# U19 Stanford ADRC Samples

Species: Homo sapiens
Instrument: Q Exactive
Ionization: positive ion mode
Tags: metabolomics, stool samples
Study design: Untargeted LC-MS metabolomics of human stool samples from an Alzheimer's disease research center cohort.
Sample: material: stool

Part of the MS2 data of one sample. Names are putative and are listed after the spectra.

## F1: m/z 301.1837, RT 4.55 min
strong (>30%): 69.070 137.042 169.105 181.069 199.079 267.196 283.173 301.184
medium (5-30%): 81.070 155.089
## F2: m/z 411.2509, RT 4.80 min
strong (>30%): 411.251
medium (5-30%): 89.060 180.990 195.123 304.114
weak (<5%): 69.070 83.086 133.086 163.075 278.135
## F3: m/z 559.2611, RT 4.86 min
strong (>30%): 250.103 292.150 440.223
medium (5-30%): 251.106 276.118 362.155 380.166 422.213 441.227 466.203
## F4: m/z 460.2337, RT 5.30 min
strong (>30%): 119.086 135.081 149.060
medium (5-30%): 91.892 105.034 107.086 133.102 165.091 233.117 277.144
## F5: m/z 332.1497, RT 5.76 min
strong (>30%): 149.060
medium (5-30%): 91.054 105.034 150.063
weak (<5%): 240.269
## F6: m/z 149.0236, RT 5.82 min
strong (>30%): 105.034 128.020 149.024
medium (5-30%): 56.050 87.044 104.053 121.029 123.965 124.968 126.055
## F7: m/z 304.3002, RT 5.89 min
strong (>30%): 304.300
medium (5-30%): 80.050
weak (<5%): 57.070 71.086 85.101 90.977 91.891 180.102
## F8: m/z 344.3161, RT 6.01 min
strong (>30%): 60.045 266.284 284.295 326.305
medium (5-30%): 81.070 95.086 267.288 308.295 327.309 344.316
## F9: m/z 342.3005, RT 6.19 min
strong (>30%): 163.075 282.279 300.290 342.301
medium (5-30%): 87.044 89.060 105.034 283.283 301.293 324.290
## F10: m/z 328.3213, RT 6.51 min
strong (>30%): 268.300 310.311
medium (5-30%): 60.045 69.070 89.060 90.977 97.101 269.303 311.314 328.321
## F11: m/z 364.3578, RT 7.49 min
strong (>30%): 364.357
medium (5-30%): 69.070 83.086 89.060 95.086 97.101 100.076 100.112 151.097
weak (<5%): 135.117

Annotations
F1 (301.1837): The ion is best explained as C16H29O3S+.
Assigned peaks: 69.070 = C5H9+ | 81.070 = C6H9+ | 137.042 = C8H9S+ loss of C8H20O3 | 155.089 = C9H15S+ loss of C7H14O3 | 169.105 = C10H17S+ loss of C6H12O3 | 199.079 = C10H15O2S+ loss of C6H14O | 267.196 = C16H27O3+ loss of H2S | 283.173 = C16H27O2S+ loss of H2O | 301.184 = C16H29O3S+ precursor
F2 (411.2509): Likely formula C24H36O4 ([M+Na]+, ion C24H36NaO4+). Likely class: Steroids and steroid derivatives. This ion alone may not settle the call.
Assigned peaks: 69.070 = C5H9+ | 83.086 = C6H11+ | 163.075 = C10H11O2+ | 411.251 = C24H36NaO4+ precursor
F3 (559.2611): Likely formula C33H35FN2O5 ([M+H]+, ion C33H36FN2O5+). Likely class: Pyrroles.
Assigned peaks: 250.103 = C17H13FN+ | 276.118 = C19H15FN+ | 292.150 = C20H19FN+
F4 (460.2337): Likely formula C25H30O7 ([M+NH4]+, ion C25H34NO7+).
Assigned peaks: 105.034 = C7H5O+ | 107.086 = C8H11+ | 119.086 = C9H11+ | 133.102 = C10H13+ | 135.081 = C9H11O+ | 149.060 = C9H9O2+ | 165.091 = C10H13O2+ | 233.117 = C14H17O3+ | 277.144 = C16H21O4+ loss of C9H13NO3
F5 (332.1497): Ion formula C18H22NO5+; adduct and structure open. Likely class: Benzene and substituted derivatives.
Assigned peaks: 91.054 = C7H7+ | 105.034 = C7H5O+ | 149.060 = C9H9O2+ loss of C9H13NO3
F6 (149.0236): Ion formula C8H5O3+; adduct and structure open.
Assigned peaks: 105.034 = C7H5O+ loss of CO2 | 121.029 = C7H5O2+ loss of CO | 149.024 = C8H5O3+ precursor
F7 (304.3002): Cetylpyridinium, CCCCCCCCCCCCCCCC[n+]1ccccc1 or a close isomer (C21H38N, [M]+). Likely class: Pyridines and derivatives.
Ranked candidates for C21H38N [M]+: Cetylpyridinium, CCCCCCCCCCCCCCCC[n+]1ccccc1: 92% | something else: 8%
Assigned peaks: 57.070 = C4H9+ | 71.086 = C5H11+ | 80.050 = C5H6N+ | 85.101 = C6H13+ | 304.300 = C21H38N+ precursor
F8 (344.3161): Lipid Cer 20:0;O2 (C20H41NO3, [M+H]+); chains and positions are not fixed.
Assigned peaks: 60.045 = C2H6NO+ | 81.070 = C6H9+ | 95.086 = C7H11+ | 266.284 = C18H36N+ loss of C2H6O3 | 284.295 = C18H38NO+ loss of C2H4O2 | 308.295 = C20H38NO+ loss of 2 H2O | 326.305 = C20H40NO2+ loss of H2O | 344.316 = C20H42NO3+ precursor
F9 (342.3005): Likely formula C20H39NO3 ([M+H]+, ion C20H40NO3+).
Assigned peaks: 87.044 = C4H7O2+ | 105.034 = C7H5O+ | 282.279 = C18H36NO+ loss of C2H4O2 | 300.290 = C18H38NO2+ loss of C2H2O | 324.290 = C20H38NO2+ loss of H2O | 342.301 = C20H40NO3+ precursor
F10 (328.3213): Likely formula C20H41NO2 ([M+H]+, ion C20H42NO2+).
Ranked candidates for C20H41NO2 [M+H]+: N-[(2S,3R)-3-hydroxyoctadecan-2-yl]acetamide, CCCCCCCCCCCCCCCC(O)C(C)NC(C)=O: 49% | something else: 51%
Assigned peaks: 60.045 = C2H6NO+ | 69.070 = C5H9+ | 97.101 = C7H13+ | 268.300 = C18H38N+ loss of C2H4O2 | 310.311 = C20H40NO+ loss of H2O | 328.321 = C20H42NO2+ precursor
F11 (364.3578): Ion formula C24H46NO+; adduct and structure open.
Assigned peaks: 69.070 = C5H9+ | 83.086 = C6H11+ | 95.086 = C7H11+ | 97.101 = C7H13+ | 100.076 = C5H10NO+ | 100.112 = C6H14N+ | 135.117 = C10H15+ | 364.357 = C24H46NO+ precursor
